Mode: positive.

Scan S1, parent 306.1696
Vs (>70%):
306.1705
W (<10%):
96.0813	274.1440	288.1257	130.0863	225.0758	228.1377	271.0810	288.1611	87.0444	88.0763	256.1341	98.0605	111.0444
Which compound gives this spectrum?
Ion formula C17H24NO4+; adduct and structure open. Estimated probability 0.96. Retention time: 2.2 min.
Peak assignments: 87.0444 C4H7O2+; 88.0763 C4H10NO+; 96.0813 C6H10N+; 98.0605 C5H8NO+; 111.0444 C6H7O2+ loss of C11H17NO2; 130.0863 C6H12NO2+ loss of C11H12O2; 256.1341 C16H18NO2+ loss of CH6O2; 274.1440 C16H20NO3+ loss of CH4O; 288.1611 C17H22NO3+ loss of H2O; 306.1705 C17H24NO4+ (precursor)

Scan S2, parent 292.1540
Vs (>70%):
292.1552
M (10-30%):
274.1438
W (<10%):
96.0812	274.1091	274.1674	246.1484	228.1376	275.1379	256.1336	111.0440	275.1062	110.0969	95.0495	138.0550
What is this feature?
Ion C16H22NO4+, likely [M+H]+ of C16H21NO4; structure open. Estimated probability 0.73. Retention time: 2.1 min.
Peak assignments: 95.0495 C6H7O+ loss of C10H15NO3; 96.0812 C6H10N+ loss of C10H12O4; 110.0969 C7H12N+ loss of C9H10O4; 111.0440 C6H7O2+ loss of C10H15NO2; 138.0550 C7H8NO2+ loss of C9H14O2; 256.1336 C16H18NO2+ loss of 2 H2O; 274.1438 C16H20NO3+ loss of H2O; 292.1552 C16H22NO4+ (precursor)

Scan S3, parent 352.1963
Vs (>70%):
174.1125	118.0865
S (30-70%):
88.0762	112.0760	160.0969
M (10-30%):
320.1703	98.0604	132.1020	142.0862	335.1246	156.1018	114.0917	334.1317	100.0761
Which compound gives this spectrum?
Ion C15H30NO8+, likely [M+H]+ of C15H29NO8; structure open. Class: Organooxygen compounds. Estimated probability 0.98. Retention time: 2.0 min.
Peak assignments: 88.0762 C4H10NO+; 98.0604 C5H8NO+; 100.0761 C5H10NO+; 112.0760 C6H10NO+; 114.0917 C6H12NO+; 118.0865 C5H12NO2+; 132.1020 C6H14NO2+; 142.0862 C7H12NO2+; 156.1018 C8H14NO2+ loss of C7H16O6; 160.0969 C7H14NO3+ loss of C8H16O5; 174.1125 C8H16NO3+ loss of C7H14O5; 320.1703 C14H26NO7+ loss of CH4O

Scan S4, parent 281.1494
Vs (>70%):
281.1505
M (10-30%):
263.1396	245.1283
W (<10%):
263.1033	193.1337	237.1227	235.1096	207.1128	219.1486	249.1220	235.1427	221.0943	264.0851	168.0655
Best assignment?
Ion formula C14H21N2O4+; adduct and structure open. Estimated probability 0.99. Retention time: 2.2 min.
Peak assignments: 168.0655 C8H10NO3+ loss of C6H11NO; 193.1337 C11H17N2O+ loss of C3H4O3; 207.1128 C11H15N2O2+ loss of C3H6O2; 245.1283 C14H17N2O2+ loss of 2 H2O; 263.1396 C14H19N2O3+ loss of H2O; 281.1505 C14H21N2O4+ (precursor)
Ranked candidates for C14H20N2O4 [M+H]+: 0.15 NCCCC(NC(Cc1ccccc1)C(=O)O)C(=O)O; 0.09 2,5-bis(propylamino)terephthalic acid, CCCNc1cc(C(=O)O)c(NCCC)cc1C(=O)O; 0.76 none of these

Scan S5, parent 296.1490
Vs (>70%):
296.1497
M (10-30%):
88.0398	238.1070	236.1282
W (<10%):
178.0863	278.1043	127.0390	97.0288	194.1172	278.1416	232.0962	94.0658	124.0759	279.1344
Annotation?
Ion formula C15H22NO5+; adduct and structure open. Estimated probability 0.99. Retention time: 2.1 min.
Peak assignments: 88.0398 C3H6NO2+; 94.0658 C6H8N+; 97.0288 C5H5O2+ loss of C10H17NO3; 124.0759 C7H10NO+ loss of C8H12O4; 127.0390 C6H7O3+ loss of C9H15NO2; 178.0863 C10H12NO2+ loss of C5H10O3; 194.1172 C11H16NO2+ loss of C4H6O3; 236.1282 C13H18NO3+ loss of C2H4O2; 296.1497 C15H22NO5+ (precursor)

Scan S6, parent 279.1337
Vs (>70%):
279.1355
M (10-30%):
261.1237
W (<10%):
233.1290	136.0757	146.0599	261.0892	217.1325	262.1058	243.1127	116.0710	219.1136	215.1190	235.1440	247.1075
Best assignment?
Ion formula C14H19N2O4+; adduct and structure open. Estimated probability 0.99. Retention time: 2.1 min.
Peak assignments: 116.0710 C5H10NO2+ loss of C9H9NO2; 136.0757 C8H10NO+ loss of C6H9NO3; 146.0599 C9H8NO+ loss of C5H11NO3; 215.1190 C13H15N2O+ loss of CH2O2 + H2O; 219.1136 C12H15N2O2+ loss of C2H4O2; 233.1290 C13H17N2O2+ loss of CH2O2; 235.1440 C13H19N2O2+ loss of CO2; 243.1127 C14H15N2O2+ loss of 2 H2O; 247.1075 C13H15N2O3+ loss of CH4O; 261.1237 C14H17N2O3+ loss of H2O; 279.1355 C14H19N2O4+ (precursor)

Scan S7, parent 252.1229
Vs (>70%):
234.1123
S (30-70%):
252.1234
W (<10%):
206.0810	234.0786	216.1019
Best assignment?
Ion C13H18NO4+, likely [M+H]+ of C13H17NO4; structure open. Estimated probability 0.93. Retention time: 2.2 min.
Peak assignments: 206.0810 C11H12NO3+ loss of C2H6O; 216.1019 C13H14NO2+ loss of 2 H2O; 234.1123 C13H16NO3+ loss of H2O; 252.1234 C13H18NO4+ (precursor)

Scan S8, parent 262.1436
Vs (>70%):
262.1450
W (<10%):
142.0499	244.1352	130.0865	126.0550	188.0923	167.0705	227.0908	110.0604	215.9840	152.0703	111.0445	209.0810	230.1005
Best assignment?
Ion formula C15H20NO3+; adduct and structure open. Estimated probability 0.99. Retention time: 2.0 min.
Peak assignments: 110.0604 C6H8NO+ loss of C9H12O2; 111.0445 C6H7O2+ loss of C9H13NO; 126.0550 C6H8NO2+ loss of C9H12O; 130.0865 C6H12NO2+ loss of C9H8O; 142.0499 C6H8NO3+ loss of C9H12; 152.0703 C8H10NO2+ loss of C7H10O; 167.0705 C9H11O3+ loss of C6H9N; 262.1450 C15H20NO3+ (precursor)

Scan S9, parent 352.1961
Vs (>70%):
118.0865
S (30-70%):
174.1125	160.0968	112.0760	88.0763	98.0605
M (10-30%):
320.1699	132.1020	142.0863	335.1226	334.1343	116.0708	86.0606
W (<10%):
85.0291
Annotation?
Ion C15H30NO8+, likely [M+H]+ of C15H29NO8; structure open. Class: Organooxygen compounds. Estimated probability 0.97. Retention time: 2.1 min.
Peak assignments: 85.0291 C4H5O2+; 86.0606 C4H8NO+; 88.0763 C4H10NO+; 98.0605 C5H8NO+; 112.0760 C6H10NO+; 116.0708 C5H10NO2+; 118.0865 C5H12NO2+; 132.1020 C6H14NO2+; 142.0863 C7H12NO2+; 160.0968 C7H14NO3+ loss of C8H16O5; 174.1125 C8H16NO3+ loss of C7H14O5

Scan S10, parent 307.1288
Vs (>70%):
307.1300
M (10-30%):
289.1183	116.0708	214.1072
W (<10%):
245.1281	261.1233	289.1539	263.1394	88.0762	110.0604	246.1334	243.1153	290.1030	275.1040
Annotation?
Ion formula C15H19N2O5+; adduct and structure open. Estimated probability 0.99. Retention time: 2.2 min.
Peak assignments: 88.0762 C4H10NO+; 110.0604 C6H8NO+ loss of C9H11NO4; 116.0708 C5H10NO2+ loss of C10H9NO3; 214.1072 C10H16NO4+ loss of C5H3NO; 261.1233 C14H17N2O3+ loss of CH2O2; 263.1394 C14H19N2O3+ loss of CO2; 275.1040 C14H15N2O4+ loss of CH4O; 289.1183 C15H17N2O4+ loss of H2O; 290.1030 C15H16NO5+ loss of NH3; 307.1300 C15H19N2O5+ (precursor)

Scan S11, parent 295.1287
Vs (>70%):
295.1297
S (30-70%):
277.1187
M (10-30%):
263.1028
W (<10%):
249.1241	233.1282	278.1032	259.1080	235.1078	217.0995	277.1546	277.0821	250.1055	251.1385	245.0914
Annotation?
Ion formula C14H19N2O5+; adduct and structure open. Estimated probability 1.00. Retention time: 2.1 min.
Peak assignments: 233.1282 C13H17N2O2+ loss of CH2O3; 235.1078 C12H15N2O3+ loss of C2H4O2; 249.1241 C13H17N2O3+ loss of CH2O2; 259.1080 C14H15N2O3+ loss of 2 H2O; 263.1028 C13H15N2O4+ loss of CH4O; 277.1187 C14H17N2O4+ loss of H2O; 278.1032 C14H16NO5+ loss of NH3; 295.1297 C14H19N2O5+ (precursor)

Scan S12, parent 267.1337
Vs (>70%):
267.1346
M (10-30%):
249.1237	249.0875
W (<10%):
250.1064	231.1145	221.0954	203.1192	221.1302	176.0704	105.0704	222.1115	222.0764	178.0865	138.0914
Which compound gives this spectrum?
Ion formula C13H19N2O4+; adduct and structure open. Estimated probability 0.95. Retention time: 2.1 min.
Peak assignments: 105.0704 C8H9+ loss of C5H10N2O4; 138.0914 C8H12NO+ loss of C5H7NO3; 176.0704 C10H10NO2+ loss of C3H9NO2; 178.0865 C10H12NO2+ loss of C3H7NO2; 203.1192 C12H15N2O+ loss of CH2O2 + H2O; 222.0764 C11H12NO4+ loss of C2H7N; 249.1237 C13H17N2O3+ loss of H2O; 267.1346 C13H19N2O4+ (precursor)

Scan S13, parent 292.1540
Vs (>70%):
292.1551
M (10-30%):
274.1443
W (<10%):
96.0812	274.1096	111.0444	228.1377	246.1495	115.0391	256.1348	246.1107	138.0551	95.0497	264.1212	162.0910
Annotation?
Ion C16H22NO4+, likely [M+H]+ of C16H21NO4; structure open. Estimated probability 0.75. Retention time: 2.2 min.
Peak assignments: 95.0497 C6H7O+ loss of C10H15NO3; 96.0812 C6H10N+ loss of C10H12O4; 111.0444 C6H7O2+ loss of C10H15NO2; 115.0391 C5H7O3+ loss of C11H15NO; 138.0551 C7H8NO2+ loss of C9H14O2; 162.0910 C10H12NO+ loss of C6H10O3; 246.1495 C15H20NO2+ loss of CH2O2; 256.1348 C16H18NO2+ loss of 2 H2O; 274.1443 C16H20NO3+ loss of H2O; 292.1551 C16H22NO4+ (precursor)

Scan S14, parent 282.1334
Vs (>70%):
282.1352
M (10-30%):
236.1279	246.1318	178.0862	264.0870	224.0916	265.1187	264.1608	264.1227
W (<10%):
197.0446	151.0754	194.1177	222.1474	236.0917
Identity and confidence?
Ion C14H20NO5+, likely [M+H]+ of C14H19NO5; structure open. Estimated probability 0.91. Retention time: 2.0 min.
Peak assignments: 151.0754 C9H11O2+ loss of C5H9NO3; 178.0862 C10H12NO2+ loss of C4H8O3; 194.1177 C11H16NO2+ loss of C3H4O3; 197.0446 C9H9O5+ loss of C5H11N; 224.0916 C11H14NO4+ loss of C3H6O; 236.0917 C12H14NO4+ loss of C2H6O; 236.1279 C13H18NO3+ loss of CH2O2; 282.1352 C14H20NO5+ (precursor)

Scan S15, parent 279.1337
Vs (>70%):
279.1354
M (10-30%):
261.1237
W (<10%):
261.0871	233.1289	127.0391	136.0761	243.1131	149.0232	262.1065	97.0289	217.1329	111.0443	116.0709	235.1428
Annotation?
Ion formula C14H19N2O4+; adduct and structure open. Estimated probability 0.95. Retention time: 2.0 min.
Peak assignments: 97.0289 C5H5O2+ loss of C9H14N2O2; 111.0443 C6H7O2+ loss of C8H12N2O2; 116.0709 C5H10NO2+ loss of C9H9NO2; 127.0391 C6H7O3+ loss of C8H12N2O; 136.0761 C8H10NO+ loss of C6H9NO3; 149.0232 C8H5O3+ loss of C6H14N2O; 233.1289 C13H17N2O2+ loss of CH2O2; 243.1131 C14H15N2O2+ loss of 2 H2O; 261.1237 C14H17N2O3+ loss of H2O; 279.1354 C14H19N2O4+ (precursor)

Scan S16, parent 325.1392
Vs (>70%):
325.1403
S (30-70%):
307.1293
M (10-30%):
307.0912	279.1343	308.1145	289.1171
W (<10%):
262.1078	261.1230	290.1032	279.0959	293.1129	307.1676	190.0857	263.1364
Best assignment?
Ion formula C15H21N2O6+; adduct and structure open. Estimated probability 0.99. Retention time: 2.1 min.
Peak assignments: 262.1078 C14H16NO4+ loss of CH5NO2; 279.1343 C14H19N2O4+ loss of CH2O2; 290.1032 C15H16NO5+ loss of H2O + NH3; 307.1293 C15H19N2O5+ loss of H2O; 308.1145 C15H18NO6+ loss of NH3; 325.1403 C15H21N2O6+ (precursor)

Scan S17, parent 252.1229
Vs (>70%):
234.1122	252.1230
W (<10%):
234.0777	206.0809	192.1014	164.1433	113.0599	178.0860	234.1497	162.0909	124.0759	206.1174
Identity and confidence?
Ion C13H18NO4+, likely [M+H]+ of C13H17NO4; structure open. Estimated probability 0.91. Retention time: 2.0 min.
Peak assignments: 113.0599 C6H9O2+ loss of C7H9NO2; 124.0759 C7H10NO+ loss of C6H8O3; 162.0909 C10H12NO+ loss of C3H6O3; 164.1433 C11H18N+ loss of C2O4; 178.0860 C10H12NO2+ loss of C3H6O2; 206.0809 C11H12NO3+ loss of C2H6O; 206.1174 C12H16NO2+ loss of CH2O2; 234.1122 C13H16NO3+ loss of H2O; 252.1230 C13H18NO4+ (precursor)

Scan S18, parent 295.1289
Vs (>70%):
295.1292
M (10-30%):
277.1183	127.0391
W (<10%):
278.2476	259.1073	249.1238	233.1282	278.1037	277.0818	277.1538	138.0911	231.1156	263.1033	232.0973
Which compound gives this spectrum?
Ion formula C14H19N2O5+; adduct and structure open. Estimated probability 1.00. Retention time: 2.0 min.
Peak assignments: 127.0391 C6H7O3+ loss of C8H12N2O2; 138.0911 C8H12NO+ loss of C6H7NO4; 232.0973 C13H14NO3+ loss of CH5NO2; 233.1282 C13H17N2O2+ loss of CH2O3; 249.1238 C13H17N2O3+ loss of CH2O2; 263.1033 C13H15N2O4+ loss of CH4O; 277.1183 C14H17N2O4+ loss of H2O; 278.1037 C14H16NO5+ loss of NH3; 295.1292 C14H19N2O5+ (precursor)

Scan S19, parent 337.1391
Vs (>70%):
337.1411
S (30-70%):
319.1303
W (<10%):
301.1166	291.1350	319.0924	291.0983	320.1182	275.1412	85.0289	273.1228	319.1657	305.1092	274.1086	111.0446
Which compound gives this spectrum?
Ion formula C16H21N2O6+; adduct and structure open. Estimated probability 0.99. Retention time: 2.0 min.
Peak assignments: 85.0289 C4H5O2+; 111.0446 C6H7O2+; 274.1086 C15H16NO4+ loss of CH5NO2; 291.0983 C14H15N2O5+ loss of C2H6O; 291.1350 C15H19N2O4+ loss of CH2O2; 319.1303 C16H19N2O5+ loss of H2O; 337.1411 C16H21N2O6+ (precursor)

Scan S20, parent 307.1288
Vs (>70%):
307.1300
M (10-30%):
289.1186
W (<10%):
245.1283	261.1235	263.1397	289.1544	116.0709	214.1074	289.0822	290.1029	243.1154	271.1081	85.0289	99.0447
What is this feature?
Ion formula C15H19N2O5+; adduct and structure open. Estimated probability 1.00. Retention time: 2.1 min.
Peak assignments: 85.0289 C4H5O2+; 99.0447 C5H7O2+; 116.0709 C5H10NO2+ loss of C10H9NO3; 214.1074 C10H16NO4+ loss of C5H3NO; 245.1283 C14H17N2O2+ loss of CH2O3; 261.1235 C14H17N2O3+ loss of CH2O2; 263.1397 C14H19N2O3+ loss of CO2; 271.1081 C15H15N2O3+ loss of 2 H2O; 289.1186 C15H17N2O4+ loss of H2O; 290.1029 C15H16NO5+ loss of NH3; 307.1300 C15H19N2O5+ (precursor)

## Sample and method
Source given for the study: environmental samples
Acquired on: Q Exactive
Preparation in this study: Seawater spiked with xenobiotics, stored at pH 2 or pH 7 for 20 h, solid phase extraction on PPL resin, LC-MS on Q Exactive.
Material: seawater extracted on PPL resin
Setting: coastal seawater pier
Storage ph: 2
Dose: 0 ng
Treatment: xenobiotic mix spike
Time: 20 h
Data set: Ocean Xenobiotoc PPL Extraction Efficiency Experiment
